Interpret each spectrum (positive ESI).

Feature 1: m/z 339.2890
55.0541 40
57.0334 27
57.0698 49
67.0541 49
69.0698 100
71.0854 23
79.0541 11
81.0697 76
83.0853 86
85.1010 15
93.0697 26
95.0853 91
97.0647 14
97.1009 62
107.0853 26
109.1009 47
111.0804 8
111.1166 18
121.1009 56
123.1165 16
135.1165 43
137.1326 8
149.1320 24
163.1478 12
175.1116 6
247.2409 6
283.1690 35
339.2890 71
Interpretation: The ion is C21H39O3+. Likely class: Glycerolipids. (p = 1.00). Retention time: 17.3 min.
Peaks: 339.2890: C21H39O3+ precursor; 247.2409: C18H31+ loss of C3H8O3; 175.1116: C12H15O+; 163.1478: C12H19+; 149.1320: C11H17+; 137.1326: C10H17+; 135.1165: C10H15+; 123.1165: C9H15+; 121.1009: C9H13+; 111.1166: C8H15+; 111.0804: C7H11O+; 109.1009: C8H13+; 107.0853: C8H11+; 97.1009: C7H13+; 97.0647: C6H9O+; 95.0853: C7H11+; 93.0697: C7H9+; 85.1010: C6H13+; 83.0853: C6H11+; 81.0697: C6H9+; 79.0541: C6H7+; 71.0854: C5H11+; 69.0698: C5H9+; 67.0541: C5H7+; 57.0698: C4H9+; 57.0334: C3H5O+; 55.0541: C4H7+

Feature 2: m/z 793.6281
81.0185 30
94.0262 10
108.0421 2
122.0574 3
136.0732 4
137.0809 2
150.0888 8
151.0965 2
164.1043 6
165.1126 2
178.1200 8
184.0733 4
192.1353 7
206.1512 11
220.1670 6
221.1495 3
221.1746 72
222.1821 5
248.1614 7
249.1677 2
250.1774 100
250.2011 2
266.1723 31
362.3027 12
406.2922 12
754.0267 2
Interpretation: No annotation. Retention time: 17.4 min.

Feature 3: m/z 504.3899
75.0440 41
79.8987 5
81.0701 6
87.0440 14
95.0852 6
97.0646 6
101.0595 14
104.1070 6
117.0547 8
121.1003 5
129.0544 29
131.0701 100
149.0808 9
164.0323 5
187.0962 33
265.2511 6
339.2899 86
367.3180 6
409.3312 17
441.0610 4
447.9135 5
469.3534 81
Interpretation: The ion is C27H54NO7+. Likely class: Glycerolipids. (p = 0.99). Retention time: 17.3 min.
Peaks: 409.3312: C25H45O4+ loss of C2H9NO3; 339.2899: C24H37N+•; 265.2511: C18H33O+; 187.0962: C9H15O4+; 149.0808: C6H13O4+; 131.0701: C6H11O3+; 129.0544: C6H9O3+; 121.1003: C9H13+; 117.0547: C5H9O3+; 101.0595: C5H9O2+; 97.0646: C6H9O+; 95.0852: C7H11+; 87.0440: C4H7O2+; 81.0701: C6H9+; 75.0440: C3H7O2+

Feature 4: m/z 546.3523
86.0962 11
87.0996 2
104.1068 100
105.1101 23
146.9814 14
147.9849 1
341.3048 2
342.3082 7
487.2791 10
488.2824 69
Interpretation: [M+Na]+ of LPC 18:0, C26H54NO7P; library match, given at the level the spectrum supports. The spectrum gives chain length, not branching or attachment site. Compound class: lysophosphatidylcholine. Retention time: 17.2 min.
Peaks: 487.2791: C23H45NaO7P+ loss of C3H9N; 341.3048: C21H41O3+; 146.9814: C2H5NaO4P+; 104.1068: C5H14NO+; 86.0962: C5H12N+

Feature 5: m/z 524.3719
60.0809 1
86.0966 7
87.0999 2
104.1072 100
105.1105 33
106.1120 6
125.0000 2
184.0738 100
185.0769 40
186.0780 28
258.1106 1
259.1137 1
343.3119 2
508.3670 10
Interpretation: [M+H]+ of LPC 18:0, C26H54NO7P (rule-based lipid annotation). Retention time: 17.2 min.
Peaks: 184.0738: C5H15NO4P+; 104.1072: C5H14NO+; 86.0966: C5H12N+

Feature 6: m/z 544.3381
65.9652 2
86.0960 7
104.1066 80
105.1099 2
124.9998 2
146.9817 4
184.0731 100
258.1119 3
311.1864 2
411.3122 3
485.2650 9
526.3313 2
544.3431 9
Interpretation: Lipid LPC 20:4 (C28H50NO7P, [M+H]+); chains and positions are not fixed. (p = 0.91). Retention time: 17.2 min.
Peaks: 544.3431: C28H51NO7P+ precursor; 485.2650: C25H42O7P+ loss of C3H9N; 184.0731: C5H15NO4P+; 104.1066: C5H14NO+; 86.0960: C5H12N+

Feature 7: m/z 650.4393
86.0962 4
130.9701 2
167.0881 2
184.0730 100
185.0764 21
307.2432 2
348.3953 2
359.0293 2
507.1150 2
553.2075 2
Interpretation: No annotation. Retention time: 17.4 min.

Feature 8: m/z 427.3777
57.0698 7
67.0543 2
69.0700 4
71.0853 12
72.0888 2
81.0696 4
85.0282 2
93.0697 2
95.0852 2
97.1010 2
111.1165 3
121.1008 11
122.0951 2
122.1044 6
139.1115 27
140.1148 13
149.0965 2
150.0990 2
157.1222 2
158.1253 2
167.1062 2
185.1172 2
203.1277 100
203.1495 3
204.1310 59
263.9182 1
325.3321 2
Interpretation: Ion C26H51O4+, likely [M+H]+ of C26H50O4; structure open. Likely class: Fatty Acyls. (p = 0.99). Retention time: 17.3 min.
Structure candidates for C26H50O4 [M+H]+, most likely first: 0.30 bis (2ethylhexyl) sebacate, CCCCC(CC)COC(=O)CCCCCCCCC(=O)OCC(CC)CCCC; 0.18 Dioctyl sebacate, CCCCCCCCOC(=O)CCCCCCCCC(=O)OCCCCCCCC; 0.05 bis(6-methylheptyl) decanedioate, CC(C)CCCCCOC(=O)CCCCCCCCC(=O)OCCCCCC(C)C; 0.04 bis(2-ethylhexyl) 2-ethyloctanedioate, CCCCC(CC)COC(=O)CCCCCC(CC)C(=O)OCC(CC)CCCC; 0.43 something else
Peaks: 203.1277: C10H19O4+; 139.1115: C9H15O+; 121.1008: C9H13+; 81.0696: C6H9+; 71.0853: C5H11+; 57.0698: C4H9+

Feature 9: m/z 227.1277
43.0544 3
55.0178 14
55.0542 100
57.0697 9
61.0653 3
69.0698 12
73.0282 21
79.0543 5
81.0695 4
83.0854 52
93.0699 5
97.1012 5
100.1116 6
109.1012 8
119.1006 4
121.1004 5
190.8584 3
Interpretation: The ion is C12H19O4+. (p = 1.00). Retention time: 17.2 min.
Peaks: 121.1004: C9H13+; 109.1012: C8H13+; 97.1012: C7H13+; 93.0699: C7H9+; 83.0854: C6H11+; 81.0695: C6H9+; 79.0543: C6H7+; 73.0282: C3H5O2+; 69.0698: C5H9+; 57.0697: C4H9+; 55.0542: C4H7+; 55.0178: C3H3O+

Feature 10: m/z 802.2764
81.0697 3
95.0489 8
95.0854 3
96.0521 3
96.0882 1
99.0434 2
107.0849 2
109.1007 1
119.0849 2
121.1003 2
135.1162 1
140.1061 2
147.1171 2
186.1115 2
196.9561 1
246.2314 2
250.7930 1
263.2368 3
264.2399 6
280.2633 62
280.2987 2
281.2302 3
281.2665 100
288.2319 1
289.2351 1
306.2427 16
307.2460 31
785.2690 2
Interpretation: No annotation. Retention time: 17.3 min.

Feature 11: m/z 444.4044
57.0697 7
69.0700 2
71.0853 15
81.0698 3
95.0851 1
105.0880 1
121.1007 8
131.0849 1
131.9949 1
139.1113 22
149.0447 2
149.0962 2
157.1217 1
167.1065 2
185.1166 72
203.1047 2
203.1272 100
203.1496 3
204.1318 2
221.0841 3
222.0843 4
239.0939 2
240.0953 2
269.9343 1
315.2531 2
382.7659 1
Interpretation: Ion C26H54NO4+, likely [M+NH4]+ of C26H50O4; structure open. Likely class: Fatty Acyls. (p = 0.96). Retention time: 17.2 min.
Structure candidates for C26H50O4 [M+NH4]+, most likely first: 0.22 bis (2ethylhexyl) sebacate, CCCCC(CC)COC(=O)CCCCCCCCC(=O)OCC(CC)CCCC; 0.08 Dioctyl sebacate, CCCCCCCCOC(=O)CCCCCCCCC(=O)OCCCCCCCC; 0.70 something else
Peaks: 203.1272: C10H19O4+; 185.1166: C10H17O3+; 139.1113: C9H15O+; 121.1007: C9H13+; 71.0853: C5H11+; 57.0697: C4H9+

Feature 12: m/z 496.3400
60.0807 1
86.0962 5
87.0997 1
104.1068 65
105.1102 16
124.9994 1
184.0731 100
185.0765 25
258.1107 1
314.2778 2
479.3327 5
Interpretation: lysophosphatidylcholine; LPC 16:0; C24H50NO7P; [M+H]+. Retention time: 17.3 min.
Peaks: 184.0731: C5H15NO4P+; 104.1068: C5H14NO+; 86.0962: C5H12N+

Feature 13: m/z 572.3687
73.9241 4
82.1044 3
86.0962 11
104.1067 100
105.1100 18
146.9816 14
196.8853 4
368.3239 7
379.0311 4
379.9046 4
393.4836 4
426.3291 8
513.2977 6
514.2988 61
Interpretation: Ion C28H56NNaO7P+, likely [M+Na]+ of C28H56NO7P; structure open. Likely class: Glycerophospholipids. (p = 0.96). Retention time: 17.3 min.
Peaks: 146.9816: C2H5NaO4P+; 104.1067: C5H14NO+; 86.0962: C5H12N+

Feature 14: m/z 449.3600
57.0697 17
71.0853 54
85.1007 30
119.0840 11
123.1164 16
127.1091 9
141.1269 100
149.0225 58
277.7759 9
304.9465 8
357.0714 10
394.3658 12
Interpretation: Ion C26H50NaO4+, likely [M+Na]+ of C26H50O4; structure open. Likely class: Fatty Acyls. Another ion of the same compound would help confirm this. (p = 0.91). Retention time: 17.4 min.
Peaks: 141.1269: C9H17O+; 123.1164: C9H15+; 85.1007: C6H13+; 71.0853: C5H11+; 57.0697: C4H9+

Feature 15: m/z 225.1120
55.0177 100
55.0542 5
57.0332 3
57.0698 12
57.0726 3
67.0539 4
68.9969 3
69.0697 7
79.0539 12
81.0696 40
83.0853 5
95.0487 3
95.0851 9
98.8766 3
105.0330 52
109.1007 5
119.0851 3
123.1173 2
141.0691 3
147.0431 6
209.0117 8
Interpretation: Ion C12H17O4+, likely [M+H]+ of C12H16O4; structure open. (p = 0.91). Retention time: 17.4 min.
Structure candidates for C12H16O4 [M+H]+, most likely first: 0.08 (2-prop-2-enoyloxycyclohexyl) prop-2-enoate, C=CC(=O)OC1CCCCC1OC(=O)C=C; 0.08 (4-prop-2-enoyloxycyclohexyl) prop-2-enoate, C=CC(=O)OC1CCC(OC(=O)C=C)CC1; 0.03 (3-prop-2-enoyloxycyclohexyl) prop-2-enoate, C=CC(=O)OC1CCCC(OC(=O)C=C)C1; 0.81 something else
Peaks: 147.0431: C9H7O2+ loss of C3H10O2; 109.1007: C8H13+; 105.0330: C7H5O+; 95.0851: C7H11+; 83.0853: C6H11+; 81.0696: C6H9+; 79.0539: C6H7+; 69.0697: C5H9+; 57.0698: C4H9+; 55.0542: C4H7+; 55.0177: C3H3O+

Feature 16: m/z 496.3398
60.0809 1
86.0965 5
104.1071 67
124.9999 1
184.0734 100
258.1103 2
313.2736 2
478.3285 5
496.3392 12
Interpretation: Level 3: LPC 16:0 | C24H50NO7P | [M+H]+. Retention time: 17.3 min.
Peaks: 496.3392: C24H51NO7P+ precursor; 478.3285: C24H49NO6P+ loss of H2O; 184.0734: C5H15NO4P+; 104.1071: C5H14NO+; 86.0965: C5H12N+

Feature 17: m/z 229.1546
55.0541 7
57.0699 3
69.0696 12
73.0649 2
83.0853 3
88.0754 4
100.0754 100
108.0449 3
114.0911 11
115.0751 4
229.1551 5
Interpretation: Best ion formula, uncertain: C11H21N2O3+. (p = 0.81). Retention time: 17.2 min.
Peaks: 229.1551: C11H21N2O3+ precursor; 114.0911: C6H12NO+; 100.0754: C5H10NO+; 69.0696: C5H9+; 55.0541: C4H7+

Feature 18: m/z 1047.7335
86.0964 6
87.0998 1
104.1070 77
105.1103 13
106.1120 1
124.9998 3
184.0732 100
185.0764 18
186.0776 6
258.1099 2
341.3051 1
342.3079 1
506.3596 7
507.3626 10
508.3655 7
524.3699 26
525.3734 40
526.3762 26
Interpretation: The ion is C52H109N2O14P2+. Likely class: Glycerophospholipids. (p = 0.99). Retention time: 17.2 min.
Peaks: 508.3655: C26H56NO4P2+; 184.0732: C5H15NO4P+; 104.1070: C5H14NO+; 86.0964: C5H12N+

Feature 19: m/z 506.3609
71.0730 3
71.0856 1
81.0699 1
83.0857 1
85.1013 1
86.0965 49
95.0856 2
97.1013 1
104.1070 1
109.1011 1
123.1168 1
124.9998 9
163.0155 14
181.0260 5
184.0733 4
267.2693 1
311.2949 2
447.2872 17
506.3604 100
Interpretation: The ion is C26H53NO6P+. Likely class: Glycerophospholipids. (p = 1.00). Retention time: 17.2 min.
Peaks: 506.3604: C26H53NO6P+ precursor; 447.2872: C23H44O6P+ loss of C3H9N; 184.0733: C5H15NO4P+; 181.0260: C5H10O5P+; 163.0155: C5H8O4P+; 124.9998: C2H6O4P+; 86.0965: C5H12N+

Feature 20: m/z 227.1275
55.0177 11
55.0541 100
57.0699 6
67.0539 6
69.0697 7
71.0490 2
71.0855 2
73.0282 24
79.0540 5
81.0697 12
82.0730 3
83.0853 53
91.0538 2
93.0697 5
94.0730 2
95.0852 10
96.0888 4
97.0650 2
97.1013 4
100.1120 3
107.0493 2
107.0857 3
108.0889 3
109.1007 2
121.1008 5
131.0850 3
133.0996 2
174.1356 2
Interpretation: Ion C12H19O4+, likely [M+H]+ of C12H18O4; structure open. (p = 0.95). Retention time: 17.4 min.
Structure candidates for C12H18O4 [M+H]+, most likely first: 0.47 1,6-Bis(acryloyloxy)hexane, C=CC(=O)OCCCCCCOC(=O)C=C; 0.07 (3-methyl-5-prop-2-enoyloxypentyl) prop-2-enoate, C=CC(=O)OCCC(C)CCOC(=O)C=C; 0.04 2-prop-2-enoyloxyhexyl prop-2-enoate, C=CC(=O)OCC(CCCC)OC(=O)C=C; 0.04 5-prop-2-enoyloxyhexyl prop-2-enoate, C=CC(=O)OCCCCC(C)OC(=O)C=C; 0.38 something else
Peaks: 121.1008: C9H13+; 95.0852: C7H11+; 93.0697: C7H9+; 83.0853: C6H11+; 81.0697: C6H9+; 79.0540: C6H7+; 73.0282: C3H5O2+; 69.0697: C5H9+; 67.0539: C5H7+; 57.0699: C4H9+; 55.0541: C4H7+; 55.0177: C3H3O+

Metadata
Organism or sample type: Homo sapiens
Acquired on: Orbitrap Eclipse
Preparation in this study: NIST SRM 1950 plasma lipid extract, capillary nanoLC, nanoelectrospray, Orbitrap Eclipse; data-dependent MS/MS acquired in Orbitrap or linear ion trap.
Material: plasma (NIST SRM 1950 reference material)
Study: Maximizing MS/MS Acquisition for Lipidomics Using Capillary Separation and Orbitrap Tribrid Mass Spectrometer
